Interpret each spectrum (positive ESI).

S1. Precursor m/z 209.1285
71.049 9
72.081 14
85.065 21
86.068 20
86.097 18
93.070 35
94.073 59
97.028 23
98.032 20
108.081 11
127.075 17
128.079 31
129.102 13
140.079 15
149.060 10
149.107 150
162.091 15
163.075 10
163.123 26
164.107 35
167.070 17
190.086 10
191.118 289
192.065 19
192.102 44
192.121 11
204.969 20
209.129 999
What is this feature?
Ion formula C11H17N2O2+; adduct and structure open. Retention time: 49 s.
Peak assignments: m/z 209.129 C11H17N2O2+ precursor | m/z 192.102 C11H14NO2+ (loss of NH3) | m/z 191.118 C11H15N2O+ (loss of H2O) | m/z 164.107 C10H14NO+ (loss of CH3NO) | m/z 163.123 C10H15N2+ (loss of CH2O2) | m/z 162.091 C10H12NO+ (loss of CH5NO) | m/z 149.107 C9H13N2+ (loss of C2H4O2) | m/z 129.102 C6H13N2O+ (loss of C5H4O) | m/z 127.075 C7H11O2+ (loss of C4H6N2) | m/z 97.028 C5H5O2+ (loss of C6H12N2) | m/z 93.070 C7H9+ (loss of C4H8N2O2) | m/z 86.097 C5H12N+ (loss of C6H5NO2) | m/z 85.065 C5H9O+ (loss of C6H8N2O) | m/z 72.081 C4H10N+ (loss of C7H7NO2)

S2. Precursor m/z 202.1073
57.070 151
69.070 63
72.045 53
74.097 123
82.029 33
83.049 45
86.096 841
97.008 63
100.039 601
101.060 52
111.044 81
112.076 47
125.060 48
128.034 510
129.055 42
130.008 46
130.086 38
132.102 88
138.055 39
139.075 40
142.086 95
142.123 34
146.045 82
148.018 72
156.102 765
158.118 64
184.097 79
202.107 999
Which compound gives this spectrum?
Ion formula C9H16NO4+; adduct and structure open. Retention time: 45 s.
Peak assignments: m/z 202.107 C9H16NO4+ precursor | m/z 184.097 C9H14NO3+ (loss of H2O) | m/z 158.118 C8H16NO2+ (loss of CO2) | m/z 156.102 C8H14NO2+ (loss of CH2O2) | m/z 146.045 C5H8NO4+ (loss of C4H8) | m/z 142.086 C7H12NO2+ (loss of C2H4O2) | m/z 139.075 C8H11O2+ (loss of CH5NO2) | m/z 138.055 C7H8NO2+ (loss of C2H8O2) | m/z 132.102 C6H14NO2+ (loss of C3H2O2) | m/z 130.086 C6H12NO2+ (loss of C3H4O2) | m/z 129.055 C6H9O3+ (loss of C3H7NO) | m/z 128.034 C5H6NO3+ (loss of C4H10O) | m/z 125.060 C7H9O2+ (loss of C2H7NO2) | m/z 112.076 C6H10NO+ (loss of C3H6O3) | m/z 111.044 C6H7O2+ (loss of C3H9NO2) | m/z 101.060 C5H9O2+ (loss of C4H7NO2) | m/z 100.039 C4H6NO2+ (loss of C5H10O2) | m/z 86.096 C5H12N+ (loss of C4H4O4) | m/z 83.049 C5H7O+ (loss of C4H9NO3) | m/z 74.097 C4H12N+ (loss of C5H4O4) | m/z 72.045 C3H6NO+ (loss of C6H10O3) | m/z 69.070 C5H9+ (loss of C4H7NO4) | m/z 57.070 C4H9+ (loss of C5H7NO4)

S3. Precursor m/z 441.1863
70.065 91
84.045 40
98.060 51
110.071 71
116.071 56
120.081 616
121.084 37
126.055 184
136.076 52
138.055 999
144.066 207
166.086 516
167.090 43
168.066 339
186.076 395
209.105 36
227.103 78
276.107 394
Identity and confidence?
Ion C20H29N2O9+, likely [M+H]+ of C20H28N2O9; structure open. Retention time: 31 s.
Peak assignments: m/z 276.107 C11H18NO7+ (loss of C9H11NO2) | m/z 227.103 C10H15N2O4+ | m/z 186.076 C8H12NO4+ | m/z 168.066 C8H10NO3+ | m/z 166.086 C9H12NO2+ | m/z 144.066 C6H10NO3+ | m/z 138.055 C7H8NO2+ | m/z 136.076 C8H10NO+ | m/z 126.055 C6H8NO2+ | m/z 120.081 C8H10N+ | m/z 116.071 C5H10NO2+ | m/z 98.060 C5H8NO+ | m/z 70.065 C4H8N+

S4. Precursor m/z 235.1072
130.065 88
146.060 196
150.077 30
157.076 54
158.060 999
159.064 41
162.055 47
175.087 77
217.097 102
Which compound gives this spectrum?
Ion formula C12H15N2O3+; adduct and structure open. Retention time: 58 s.
Peak assignments: m/z 217.097 C12H13N2O2+ (loss of H2O) | m/z 175.087 C10H11N2O+ (loss of C2H4O2) | m/z 162.055 C9H8NO2+ (loss of C3H7NO) | m/z 158.060 C10H8NO+ (loss of C2H7NO2) | m/z 157.076 C10H9N2+ (loss of C2H6O3) | m/z 146.060 C9H8NO+ (loss of C3H7NO2) | m/z 130.065 C9H8N+ (loss of C3H7NO3)

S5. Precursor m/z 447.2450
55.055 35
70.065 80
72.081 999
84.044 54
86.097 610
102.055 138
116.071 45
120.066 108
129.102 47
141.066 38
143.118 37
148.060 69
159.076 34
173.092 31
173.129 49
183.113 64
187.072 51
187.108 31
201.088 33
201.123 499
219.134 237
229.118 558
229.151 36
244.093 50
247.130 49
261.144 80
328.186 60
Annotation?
Ion C19H35N4O8+, likely [M+H]+ of C19H34N4O8; structure open. Retention time: 47 s.
Chance of each structure for C19H34N4O8 [M+H]+: CCC(C)C(NC(=O)C(CCC(=O)O)NC(=O)C(N)C(C)C)C(=O)NC(CO)C(=O)O (in silico), p=0.16 | not listed, p=0.84
Peak assignments: m/z 328.186 C15H26N3O5+ (loss of C4H9NO3) | m/z 261.144 C11H21N2O5+ (loss of C8H14N2O3) | m/z 247.130 C10H19N2O5+ | m/z 244.093 C9H14N3O5+ | m/z 229.118 C10H17N2O4+ | m/z 219.134 C9H19N2O4+ | m/z 201.123 C9H17N2O3+ | m/z 187.072 C7H11N2O4+ | m/z 183.113 C9H15N2O2+ | m/z 173.129 C8H17N2O2+ | m/z 148.060 C5H10NO4+ | m/z 129.102 C6H13N2O+ | m/z 120.066 C4H10NO3+ | m/z 116.071 C5H10NO2+ | m/z 102.055 C4H8NO2+ | m/z 86.097 C5H12N+ | m/z 84.044 C4H6NO+ | m/z 72.081 C4H10N+ | m/z 70.065 C4H8N+

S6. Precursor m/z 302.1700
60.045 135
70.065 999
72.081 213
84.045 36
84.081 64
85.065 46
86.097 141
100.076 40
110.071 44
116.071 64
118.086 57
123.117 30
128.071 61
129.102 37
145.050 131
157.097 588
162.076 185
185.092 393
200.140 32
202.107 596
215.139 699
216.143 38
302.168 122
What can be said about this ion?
Ion C13H24N3O5+, likely [M+H]+ of C13H23N3O5; structure open. Class: Carboxylic acids and derivatives. Retention time: 32 s.
Peak assignments: m/z 302.168 C13H24N3O5+ precursor | m/z 215.139 C10H19N2O3+ (loss of C3H5NO2) | m/z 202.107 C9H16NO4+ (loss of C4H8N2O) | m/z 185.092 C8H13N2O3+ (loss of C5H11NO2) | m/z 162.076 C6H12NO4+ (loss of C7H12N2O) | m/z 157.097 C7H13N2O2+ (loss of C6H11NO3) | m/z 145.050 C6H9O4+ (loss of C7H15N3O) | m/z 128.071 C6H10NO2+ (loss of C7H14N2O3) | m/z 118.086 C5H12NO2+ (loss of C8H12N2O3) | m/z 116.071 C5H10NO2+ (loss of C8H14N2O3) | m/z 110.071 C5H8N3+ (loss of C8H16O5) | m/z 86.097 C5H12N+ | m/z 85.065 C5H9O+ | m/z 84.081 C5H10N+ | m/z 72.081 C4H10N+ | m/z 70.065 C4H8N+ | m/z 60.045 C2H6NO+

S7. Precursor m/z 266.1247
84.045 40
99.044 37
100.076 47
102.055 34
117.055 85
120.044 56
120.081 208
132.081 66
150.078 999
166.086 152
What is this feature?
Ion C11H16N5O3+, likely [M+H]+ of C11H15N5O3; structure open. Retention time: 32 s.
Chance of each structure for C11H15N5O3 [M+H]+: N6-Methyl-deoxyadenosine, CNc1ncnc2c1ncn2C1CC(O)C(CO)O1, p=0.14 | not listed, p=0.86
Peak assignments: m/z 166.086 C9H12NO2+ (loss of C2H4N4O) | m/z 150.078 C6H8N5+ (loss of C5H8O3) | m/z 132.081 C9H10N+ (loss of C2H6N4O3) | m/z 120.081 C8H10N+ (loss of C3H6N4O3) | m/z 120.044 C7H6NO+ (loss of C4H10N4O2) | m/z 117.055 C5H9O3+ (loss of C6H7N5) | m/z 100.076 C5H10NO+ (loss of C6H6N4O2)

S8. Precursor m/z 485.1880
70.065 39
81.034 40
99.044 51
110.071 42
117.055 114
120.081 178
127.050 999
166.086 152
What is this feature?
Tentative composition C20H29N4O10+. Retention time: 30 s.
Chance of each structure for C10H14N2O5 [2M+H]+: Thymidine, Cc1cn(C2CC(O)C(CO)O2)c(=O)[nH]c1=O, p=0.30 | not listed, p=0.70
Peak assignments: m/z 166.086 C9H12NO2+ | m/z 127.050 C5H7N2O2+ | m/z 120.081 C8H10N+ | m/z 117.055 C5H9O3+ | m/z 110.071 C5H8N3+ | m/z 99.044 C5H7O2+

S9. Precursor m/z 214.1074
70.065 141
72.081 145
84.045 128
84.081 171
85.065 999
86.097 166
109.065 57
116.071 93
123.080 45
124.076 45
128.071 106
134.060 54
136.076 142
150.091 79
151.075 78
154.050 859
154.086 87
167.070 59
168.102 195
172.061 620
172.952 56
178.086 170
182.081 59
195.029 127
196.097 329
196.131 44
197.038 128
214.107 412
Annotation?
Ion C10H16NO4+, likely [M+H]+ of C10H15NO4; structure open. Retention time: 49 s.
Peak assignments: m/z 214.107 C10H16NO4+ precursor | m/z 196.097 C10H14NO3+ (loss of H2O) | m/z 182.081 C9H12NO3+ (loss of CH4O) | m/z 178.086 C10H12NO2+ (loss of 2 H2O) | m/z 172.061 C7H10NO4+ (loss of C3H6) | m/z 168.102 C9H14NO2+ (loss of CH2O2) | m/z 167.070 C9H11O3+ (loss of CH5NO) | m/z 154.086 C8H12NO2+ (loss of C2H4O2) | m/z 154.050 C7H8NO3+ (loss of C3H8O) | m/z 151.075 C9H11O2+ (loss of CH5NO2) | m/z 150.091 C9H12NO+ (loss of CH2O2 + H2O) | m/z 136.076 C8H10NO+ (loss of C2H6O3) | m/z 134.060 C8H8NO+ (loss of C2H8O3) | m/z 128.071 C6H10NO2+ (loss of C4H6O2) | m/z 124.076 C7H10NO+ (loss of C3H6O3) | m/z 123.080 C8H11O+ (loss of C2H5NO3) | m/z 116.071 C5H10NO2+ (loss of C5H6O2) | m/z 109.065 C7H9O+ (loss of C3H7NO3) | m/z 86.097 C5H12N+ (loss of C5H4O4) | m/z 85.065 C5H9O+ (loss of C5H7NO3) | m/z 84.081 C5H10N+ (loss of C5H6O4) | m/z 84.045 C4H6NO+ (loss of C6H10O3) | m/z 72.081 C4H10N+ (loss of C6H6O4) | m/z 70.065 C4H8N+ (loss of C6H8O4)

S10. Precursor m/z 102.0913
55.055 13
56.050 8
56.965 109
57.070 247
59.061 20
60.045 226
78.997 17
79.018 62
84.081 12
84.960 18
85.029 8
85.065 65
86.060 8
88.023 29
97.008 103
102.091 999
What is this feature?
Ion formula C5H12NO+; adduct and structure open. Retention time: 49 s.
Peak assignments: m/z 102.091 C5H12NO+ precursor | m/z 85.065 C5H9O+ (loss of NH3) | m/z 84.081 C5H10N+ (loss of H2O) | m/z 60.045 C2H6NO+ (loss of C3H6) | m/z 57.070 C4H9+ (loss of CH3NO) | m/z 55.055 C4H7+ (loss of CH5NO)

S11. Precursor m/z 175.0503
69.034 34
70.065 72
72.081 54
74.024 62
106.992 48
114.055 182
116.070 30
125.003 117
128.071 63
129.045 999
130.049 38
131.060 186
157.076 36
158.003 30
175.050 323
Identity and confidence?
Ion C9H7N2O2+, likely [M+H]+ of C9H6N2O2; structure open. Retention time: 36 s.
Peak assignments: m/z 175.050 C9H7N2O2+ precursor | m/z 131.060 C8H7N2+ (loss of CO2) | m/z 129.045 C8H5N2+ (loss of CH2O2)

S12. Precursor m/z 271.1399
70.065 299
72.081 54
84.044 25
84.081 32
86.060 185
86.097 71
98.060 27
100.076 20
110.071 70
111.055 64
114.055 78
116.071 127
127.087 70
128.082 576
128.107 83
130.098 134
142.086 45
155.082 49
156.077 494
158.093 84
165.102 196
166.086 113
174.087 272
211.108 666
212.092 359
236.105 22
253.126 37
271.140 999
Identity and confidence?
Ion C11H19N4O4+, likely [M+H]+ of C11H18N4O4; structure open. Retention time: 35 s.
Chance of each structure for C11H18N4O4 [M+H]+: N=C(N)NCCCC(=O)C(=O)N1CCCC1C(=O)O (in silico), p=0.19 | not listed, p=0.81
Peak assignments: m/z 271.140 C11H19N4O4+ precursor | m/z 212.092 C10H14NO4+ (loss of CH5N3) | m/z 211.108 C10H15N2O3+ (loss of CH4N2O) | m/z 174.087 C6H12N3O3+ (loss of C5H7NO) | m/z 166.086 C9H12NO2+ (loss of C2H7N3O2) | m/z 165.102 C9H13N2O+ (loss of C2H6N2O3) | m/z 158.093 C6H12N3O2+ (loss of C5H7NO2) | m/z 156.077 C6H10N3O2+ (loss of C5H9NO2) | m/z 155.082 C7H11N2O2+ (loss of C4H8N2O2) | m/z 142.086 C7H12NO2+ (loss of C4H7N3O2) | m/z 130.098 C5H12N3O+ (loss of C6H7NO3) | m/z 128.107 C7H14NO+ (loss of C4H5N3O3) | m/z 128.082 C5H10N3O+ (loss of C6H9NO3) | m/z 127.087 C6H11N2O+ (loss of C5H8N2O3) | m/z 116.071 C5H10NO2+ (loss of C6H9N3O2) | m/z 114.055 C5H8NO2+ (loss of C6H11N3O2) | m/z 111.055 C5H7N2O+ (loss of C6H12N2O3) | m/z 110.071 C5H8N3+ (loss of C6H11NO4) | m/z 98.060 C5H8NO+ (loss of C6H11N3O3) | m/z 86.097 C5H12N+ (loss of C6H7N3O4) | m/z 86.060 C4H8NO+ (loss of C7H11N3O3) | m/z 84.081 C5H10N+ (loss of C6H9N3O4) | m/z 72.081 C4H10N+ (loss of C7H9N3O4) | m/z 70.065 C4H8N+

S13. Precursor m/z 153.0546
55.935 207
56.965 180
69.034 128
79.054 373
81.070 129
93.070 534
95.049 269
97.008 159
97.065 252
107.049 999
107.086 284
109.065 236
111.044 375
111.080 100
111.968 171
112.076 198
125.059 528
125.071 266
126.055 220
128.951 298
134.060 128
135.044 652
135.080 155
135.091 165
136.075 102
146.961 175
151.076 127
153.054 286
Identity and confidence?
Ion formula C8H9O3+; adduct and structure open. Retention time: 63 s.
Peak assignments: m/z 153.054 C8H9O3+ precursor | m/z 135.044 C8H7O2+ (loss of H2O) | m/z 125.059 C7H9O2+ (loss of CO) | m/z 111.044 C6H7O2+ (loss of C2H2O) | m/z 109.065 C7H9O+ (loss of CO2) | m/z 107.049 C7H7O+ (loss of CH2O2) | m/z 97.065 C6H9O+ (loss of C2O2) | m/z 95.049 C6H7O+ (loss of C2H2O2) | m/z 81.070 C6H9+ (loss of C2O3) | m/z 79.054 C6H7+ (loss of C2H2O3) | m/z 69.034 C4H5O+ (loss of C4H4O2)

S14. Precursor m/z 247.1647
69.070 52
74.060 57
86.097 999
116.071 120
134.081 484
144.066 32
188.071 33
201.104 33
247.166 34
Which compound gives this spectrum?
Level 3: related to the [M+H]+ ion of Leu-Glu, CC(C)CC(N)C(=O)NC(CCC(=O)O)C(=O)O, with +H2 -O (-13.9793 Da). Formula C11H22N2O4, [M+H]+. Probably a carbonyl reduced to CH2; the site is not known. The formula is firmer than the structure. Retention time: 62 s.
Peak assignments: m/z 247.166 C11H23N2O4+ precursor | m/z 134.081 C5H12NO3+ (loss of C6H11NO) | m/z 116.071 C5H10NO2+ (loss of C6H13NO2) | m/z 86.097 C5H12N+ (loss of C6H11NO4) | m/z 69.070 C5H9+ (loss of C6H14N2O4)

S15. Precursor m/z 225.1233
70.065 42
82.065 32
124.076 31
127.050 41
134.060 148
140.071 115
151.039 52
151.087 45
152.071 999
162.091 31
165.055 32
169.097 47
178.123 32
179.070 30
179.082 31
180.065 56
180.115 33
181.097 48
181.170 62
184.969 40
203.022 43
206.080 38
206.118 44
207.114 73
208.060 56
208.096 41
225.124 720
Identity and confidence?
Ion C11H17N2O3+, likely [M+H]+ of C11H16N2O3; structure open. Retention time: 47 s.
Chance of each structure for C11H16N2O3 [M+H]+: CCC(=O)NCc1c(CO)cnc(C)c1O, p=0.24 | not listed, p=0.76
Peak assignments: m/z 225.124 C11H17N2O3+ precursor | m/z 208.096 C11H14NO3+ (loss of NH3) | m/z 181.097 C9H13N2O2+ (loss of C2H4O) | m/z 180.065 C9H10NO3+ (loss of C2H7N) | m/z 169.097 C8H13N2O2+ (loss of C3H4O) | m/z 152.071 C8H10NO2+ (loss of C3H7NO) | m/z 151.087 C8H11N2O+ (loss of C3H6O2) | m/z 151.039 C8H7O3+ (loss of C3H10N2) | m/z 140.071 C7H10NO2+ (loss of C4H7NO) | m/z 134.060 C8H8NO+ (loss of C3H9NO2) | m/z 127.050 C5H7N2O2+ (loss of C6H10O) | m/z 70.065 C4H8N+ (loss of C7H9NO3)

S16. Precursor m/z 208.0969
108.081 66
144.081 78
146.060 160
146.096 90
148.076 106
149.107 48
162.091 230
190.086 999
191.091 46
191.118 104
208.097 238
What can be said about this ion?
Ion formula C11H14NO3+; adduct and structure open. Retention time: 41 s.
Peak assignments: m/z 208.097 C11H14NO3+ precursor | m/z 190.086 C11H12NO2+ (loss of H2O) | m/z 162.091 C10H12NO+ (loss of CH2O2) | m/z 148.076 C9H10NO+ (loss of C2H4O2) | m/z 146.096 C10H12N+ (loss of CH2O3) | m/z 146.060 C9H8NO+ (loss of C2H6O2) | m/z 144.081 C10H10N+ (loss of CH2O2 + H2O) | m/z 108.081 C7H10N+ (loss of C4H4O3)

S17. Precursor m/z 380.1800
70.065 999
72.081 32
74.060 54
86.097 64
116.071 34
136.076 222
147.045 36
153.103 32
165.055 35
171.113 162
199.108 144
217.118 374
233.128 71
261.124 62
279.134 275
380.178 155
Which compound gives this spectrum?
Ion C18H26N3O6+, likely [M+H]+ of C18H25N3O6; structure open. Retention time: 49 s.
Chance of each structure for C18H25N3O6 [M+H]+: Tyr-Pro-Thr, CC(O)C(NC(=O)C1CCCN1C(=O)C(N)Cc1ccc(O)cc1)C(=O)O, p=0.49 | Thr-Pro-Tyr, CC(O)C(N)C(=O)N1CCCC1C(=O)NC(Cc1ccc(O)cc1)C(=O)O, p=0.04 | not listed, p=0.47
Peak assignments: m/z 380.178 C18H26N3O6+ precursor | m/z 279.134 C14H19N2O4+ (loss of C4H7NO2) | m/z 261.124 C14H17N2O3+ (loss of C4H9NO3) | m/z 233.128 C13H17N2O2+ (loss of C5H9NO4) | m/z 217.118 C9H17N2O4+ (loss of C9H9NO2) | m/z 199.108 C9H15N2O3+ (loss of C9H11NO3) | m/z 171.113 C8H15N2O2+ | m/z 136.076 C8H10NO+ | m/z 86.097 C5H12N+ | m/z 74.060 C3H8NO+ | m/z 70.065 C4H8N+

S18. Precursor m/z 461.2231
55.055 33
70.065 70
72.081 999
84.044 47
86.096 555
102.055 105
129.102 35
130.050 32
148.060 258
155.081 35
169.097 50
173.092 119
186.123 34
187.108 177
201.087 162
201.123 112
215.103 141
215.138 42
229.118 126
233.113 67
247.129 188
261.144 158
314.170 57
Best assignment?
Ion C19H33N4O9+, likely [M+H]+ of C19H32N4O9; structure open. Retention time: 44 s.
Peak assignments: m/z 314.170 C14H24N3O5+ (loss of C5H9NO4) | m/z 261.144 C11H21N2O5+ | m/z 247.129 C10H19N2O5+ | m/z 233.113 C9H17N2O5+ | m/z 229.118 C10H17N2O4+ | m/z 215.103 C9H15N2O4+ | m/z 201.123 C9H17N2O3+ | m/z 201.087 C8H13N2O4+ | m/z 187.108 C8H15N2O3+ | m/z 173.092 C7H13N2O3+ | m/z 169.097 C8H13N2O2+ | m/z 148.060 C5H10NO4+ | m/z 102.055 C4H8NO2+ | m/z 86.096 C5H12N+ | m/z 84.044 C4H6NO+ | m/z 72.081 C4H10N+ | m/z 70.065 C4H8N+

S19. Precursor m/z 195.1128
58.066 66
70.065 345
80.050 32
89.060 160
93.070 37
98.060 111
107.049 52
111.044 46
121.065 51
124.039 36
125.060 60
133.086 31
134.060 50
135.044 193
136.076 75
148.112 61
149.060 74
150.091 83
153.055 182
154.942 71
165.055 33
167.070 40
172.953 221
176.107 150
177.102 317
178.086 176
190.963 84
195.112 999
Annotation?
Ion formula C10H15N2O2+; adduct and structure open. Retention time: 52 s.
Chance of each structure: O=C1C2CCCN2C(=O)C2CCCN12 as [M+H]+, p=0.30 | 1,2-Dehydrosalsolinol, CC1=NCCc2cc(O)c(O)cc21 as [M+NH4]+, p=0.03 | not listed, p=0.67
Peak assignments: m/z 195.112 C10H15N2O2+ precursor | m/z 178.086 C10H12NO2+ (loss of NH3) | m/z 177.102 C10H13N2O+ (loss of H2O) | m/z 150.091 C9H12NO+ (loss of CH3NO) | m/z 149.060 C9H9O2+ (loss of CH6N2) | m/z 136.076 C8H10NO+ (loss of C2H5NO) | m/z 135.044 C8H7O2+ (loss of C2H8N2) | m/z 134.060 C8H8NO+ (loss of C2H7NO) | m/z 125.060 C7H9O2+ (loss of C3H6N2) | m/z 124.039 C6H6NO2+ (loss of C4H9N) | m/z 121.065 C8H9O+ (loss of C2H6N2O) | m/z 111.044 C6H7O2+ (loss of C4H8N2) | m/z 107.049 C7H7O+ (loss of C3H8N2O) | m/z 98.060 C5H8NO+ (loss of C5H7NO) | m/z 93.070 C7H9+ (loss of C3H6N2O2) | m/z 80.050 C5H6N+ (loss of C5H9NO2) | m/z 70.065 C4H8N+ (loss of C6H7NO2) | m/z 58.066 C3H8N+ (loss of C7H7NO2)

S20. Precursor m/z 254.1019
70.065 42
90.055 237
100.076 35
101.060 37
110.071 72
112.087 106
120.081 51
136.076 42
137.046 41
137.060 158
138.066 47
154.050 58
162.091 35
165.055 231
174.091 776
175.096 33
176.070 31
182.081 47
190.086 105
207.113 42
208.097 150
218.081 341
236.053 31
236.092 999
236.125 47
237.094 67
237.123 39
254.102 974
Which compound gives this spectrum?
Ion C12H16NO5+, likely [M+H]+ of C12H15NO5; structure open. Retention time: 30 s.
Peak assignments: m/z 254.102 C12H16NO5+ precursor | m/z 236.092 C12H14NO4+ (loss of H2O) | m/z 218.081 C12H12NO3+ (loss of 2 H2O) | m/z 208.097 C11H14NO3+ (loss of CH2O2) | m/z 190.086 C11H12NO2+ (loss of CH2O2 + H2O) | m/z 182.081 C9H12NO3+ (loss of C3H4O2) | m/z 174.091 C11H12NO+ (loss of CH4O4) | m/z 165.055 C9H9O3+ (loss of C3H7NO2) | m/z 154.050 C7H8NO3+ (loss of C5H8O2) | m/z 137.060 C8H9O2+ (loss of C4H7NO3) | m/z 136.076 C8H10NO+ (loss of C4H6O4) | m/z 120.081 C8H10N+ (loss of C4H6O5) | m/z 90.055 C3H8NO2+ (loss of C9H8O3) | m/z 70.065 C4H8N+ (loss of C8H8O5)

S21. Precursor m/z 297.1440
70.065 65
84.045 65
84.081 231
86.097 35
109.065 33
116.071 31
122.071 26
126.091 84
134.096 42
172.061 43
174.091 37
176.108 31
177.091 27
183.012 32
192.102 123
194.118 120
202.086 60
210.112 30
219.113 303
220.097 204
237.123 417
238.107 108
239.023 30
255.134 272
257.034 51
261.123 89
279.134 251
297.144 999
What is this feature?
Ion C14H21N2O5+, likely [M+H]+ of C14H20N2O5; structure open. Retention time: 53 s.
Chance of each structure for C14H20N2O5 [M+H]+: CC(=O)NC(CCCC[n+]1cc([O-])ccc1CO)C(=O)O, p=0.06 | CC(=O)NC(CCCCNCC(=O)c1ccco1)C(=O)O (in silico), p=0.06 | not listed, p=0.88
Peak assignments: m/z 297.144 C14H21N2O5+ precursor | m/z 279.134 C14H19N2O4+ (loss of H2O) | m/z 261.123 C14H17N2O3+ (loss of 2 H2O) | m/z 255.134 C12H19N2O4+ (loss of C2H2O) | m/z 238.107 C12H16NO4+ (loss of C2H5NO) | m/z 237.123 C12H17N2O3+ (loss of C2H4O2) | m/z 220.097 C12H14NO3+ (loss of C2H7NO2) | m/z 219.113 C12H15N2O2+ (loss of C2H6O3) | m/z 210.112 C11H16NO3+ (loss of C3H5NO2) | m/z 202.086 C12H12NO2+ (loss of C2H9NO3) | m/z 194.118 C11H16NO2+ (loss of C3H5NO3) | m/z 192.102 C11H14NO2+ (loss of C3H7NO3) | m/z 177.091 C11H13O2+ (loss of C3H8N2O3) | m/z 176.108 C11H14NO+ (loss of C3H7NO4) | m/z 174.091 C11H12NO+ (loss of C3H9NO4) | m/z 172.061 C7H10NO4+ (loss of C7H11NO) | m/z 134.096 C9H12N+ (loss of C5H9NO5) | m/z 126.091 C7H12NO+ (loss of C7H9NO4) | m/z 116.071 C5H10NO2+ (loss of C9H11NO3) | m/z 109.065 C7H9O+ (loss of C7H12N2O4) | m/z 86.097 C5H12N+ | m/z 84.081 C5H10N+ | m/z 84.045 C4H6NO+ | m/z 70.065 C4H8N+

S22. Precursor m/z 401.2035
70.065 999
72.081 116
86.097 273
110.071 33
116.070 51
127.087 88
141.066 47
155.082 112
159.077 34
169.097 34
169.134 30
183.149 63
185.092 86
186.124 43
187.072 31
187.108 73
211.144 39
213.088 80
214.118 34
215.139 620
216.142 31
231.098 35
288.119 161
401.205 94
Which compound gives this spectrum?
Ion C17H29N4O7+, likely [M+H]+ of C17H28N4O7; structure open. Class: Polypeptides. Retention time: 49 s.
Chance of each structure for C17H28N4O7 [M+H]+: CC(C)C(NC(=O)C1CCCN1C(=O)C(CCC(=O)O)NC(=O)CN)C(=O)O (in silico), p=0.13 | not listed, p=0.87
Peak assignments: m/z 401.205 C17H29N4O7+ precursor | m/z 288.119 C11H18N3O6+ (loss of C6H11NO) | m/z 215.139 C10H19N2O3+ (loss of C7H10N2O4) | m/z 213.088 C9H13N2O4+ (loss of C8H16N2O3) | m/z 187.108 C8H15N2O3+ | m/z 186.124 C8H16N3O2+ | m/z 185.092 C8H13N2O3+ | m/z 183.149 C10H19N2O+ | m/z 155.082 C7H11N2O2+ | m/z 141.066 C6H9N2O2+ | m/z 127.087 C6H11N2O+ | m/z 116.070 C5H10NO2+ | m/z 86.097 C5H12N+ | m/z 72.081 C4H10N+ | m/z 70.065 C4H8N+

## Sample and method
Source given for the study: environmental samples
Acquired on: Q Exactive
Preparation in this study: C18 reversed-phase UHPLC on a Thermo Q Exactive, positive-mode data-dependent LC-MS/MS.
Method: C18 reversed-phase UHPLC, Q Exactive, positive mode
Study: EMP 500 Metabolomics
Repository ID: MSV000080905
